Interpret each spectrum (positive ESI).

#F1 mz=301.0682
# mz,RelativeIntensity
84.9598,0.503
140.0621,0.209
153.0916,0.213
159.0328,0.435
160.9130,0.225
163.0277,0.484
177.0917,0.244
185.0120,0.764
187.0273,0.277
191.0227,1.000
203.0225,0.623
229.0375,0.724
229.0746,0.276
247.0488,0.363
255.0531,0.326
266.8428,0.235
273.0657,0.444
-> Unassigned. Elutes at 4.9 min.

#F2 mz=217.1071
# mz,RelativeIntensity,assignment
83.0493,0.158,C5H7O+
85.0649,0.030,
89.0598,0.087,C4H9O2+
101.0598,0.138,C5H9O2+
111.0441,0.681,C6H7O2+
127.0754,0.049,C7H11O2+ (loss of C3H6O3)
129.0546,0.102,C6H9O3+ (loss of C4H8O2)
155.0703,1.000,C8H11O3+ (loss of C2H6O2)
173.0809,0.866,C8H13O4+ (loss of C2H4O)
199.0965,0.099,C10H15O4+ (loss of H2O)
217.1072,0.704,C10H17O5+ (precursor)
-> Composition C10H17O5+; not identified further. Possibly formed in the source. Elutes at 4.9 min.

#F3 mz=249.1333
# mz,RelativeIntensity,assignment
83.0493,0.179,C5H7O+
97.0649,0.089,C6H9O+
111.0441,1.000,C6H7O2+
115.0754,0.554,C6H11O2+
129.0546,0.128,C6H9O3+
143.0704,0.551,C7H11O3+
155.0703,0.376,C8H11O3+ (loss of C3H10O3)
161.0810,0.175,C7H13O4+ (loss of C4H8O2)
173.0810,0.265,C8H13O4+ (loss of C3H8O2)
187.0966,0.357,C9H15O4+ (loss of C2H6O2)
199.0965,0.044,C10H15O4+ (loss of CH6O2)
217.1073,0.382,C10H17O5+ (loss of CH4O)
-> Composition C11H21O6+; not identified further. Elutes at 4.9 min.

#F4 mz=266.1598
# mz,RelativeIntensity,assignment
83.0493,0.142,C5H7O+
97.0649,0.090,C6H9O+
111.0441,1.000,C6H7O2+
115.0754,0.488,C6H11O2+
129.0546,0.128,C6H9O3+
143.0703,0.885,C7H11O3+
155.0703,0.348,C8H11O3+
161.0809,0.351,C7H13O4+
173.0809,0.331,C8H13O4+ (loss of C3H11NO2)
187.0965,0.584,C9H15O4+ (loss of C2H9NO2)
199.0965,0.056,C10H15O4+ (loss of CH9NO2)
217.1072,0.996,C10H17O5+ (loss of CH7NO)
249.1334,0.167,C11H21O6+ (loss of NH3)
-> Ion C11H24NO6+, likely [M+NH4]+ of C11H20O6; structure open. Elutes at 4.9 min.
Chance of each structure for C11H20O6 [M+NH4]+: 0.15 6-O-[2-(2-hydroxyethoxy)ethyl] 1-O-methyl hexanedioate, COC(=O)CCCCC(=O)OCCOCCO (in silico); 0.03 O=C(O)CCCCCC(=O)OCCOCCO (in silico); 0.82 not listed

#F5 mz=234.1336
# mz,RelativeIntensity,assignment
83.0492,0.038,
101.0597,0.038,
111.0440,0.223,C6H7O2+
129.0545,0.056,C6H9O3+
155.0702,0.349,C8H11O3+ (loss of C2H9NO2)
173.0808,0.473,C8H13O4+ (loss of C2H7NO)
199.0964,0.073,C10H15O4+ (loss of H2O + NH3)
217.1071,1.000,C10H17O5+ (loss of NH3)
-> Composition C10H20NO5+; not identified further. Elutes at 4.9 min.

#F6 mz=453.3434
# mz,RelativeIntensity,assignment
83.0857,0.026,C6H11+
100.1122,0.234,C6H14N+
111.0443,0.017,C6H7O2+
127.0865,0.014,C6H11N2O+
128.0708,0.030,C6H10NO2+
139.0864,0.032,C7H11N2O+
140.0706,0.014,C7H10NO2+
182.1541,0.086,C11H20NO+
209.1650,0.272,C12H21N2O+
210.1490,0.211,C12H20NO2+
226.1916,0.092,C12H24N3O+
227.1754,0.018,C12H23N2O2+
228.1595,0.019,C12H22NO3+
326.2816,0.045,
335.2451,0.012,
336.2285,0.064,C18H30N3O3+
435.3330,0.323,C24H43N4O3+ (loss of H2O)
453.3439,1.000,C24H45N4O4+ (precursor)
-> Composition C24H45N4O4+; not identified further. Elutes at 4.9 min.

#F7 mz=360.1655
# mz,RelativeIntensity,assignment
89.0599,0.250,C4H9O2+
149.0235,1.000,C8H5O3+
237.0760,0.112,
-> Ion C16H26NO8+, likely [M+NH4]+ of C16H22O8; structure open. Class: Benzene and substituted derivatives. Elutes at 5.0 min.
Chance of each structure for C16H22O8 [M+NH4]+: 0.45 bis[2-(2-hydroxyethoxy)ethyl] benzene-1,2-dicarboxylate, O=C(OCCOCCO)c1ccccc1C(=O)OCCOCCO; 0.55 not listed

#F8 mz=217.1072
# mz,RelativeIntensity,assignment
83.0493,0.168,C5H7O+
85.0649,0.034,
89.0598,0.089,C4H9O2+
101.0598,0.145,C5H9O2+
111.0441,0.666,C6H7O2+
127.0754,0.047,C7H11O2+ (loss of C3H6O3)
129.0546,0.145,C6H9O3+ (loss of C4H8O2)
155.0703,1.000,C8H11O3+ (loss of C2H6O2)
173.0809,0.918,C8H13O4+ (loss of C2H4O)
199.0965,0.108,C10H15O4+ (loss of H2O)
217.1072,0.761,C10H17O5+ (precursor)
-> Composition C10H17O5+; not identified further. Possibly formed in the source. Elutes at 5.0 min.

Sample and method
Source given for the study: environmental samples
Mass spectrometer: Q Exactive
Study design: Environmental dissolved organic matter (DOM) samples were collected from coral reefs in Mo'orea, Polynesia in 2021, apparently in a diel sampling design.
Material: reef water dissolved organic matter
Setting: coral reef
Title: Moorea2021 Diel PearlJam Recharge
Keywords: Coral reefs, DOM
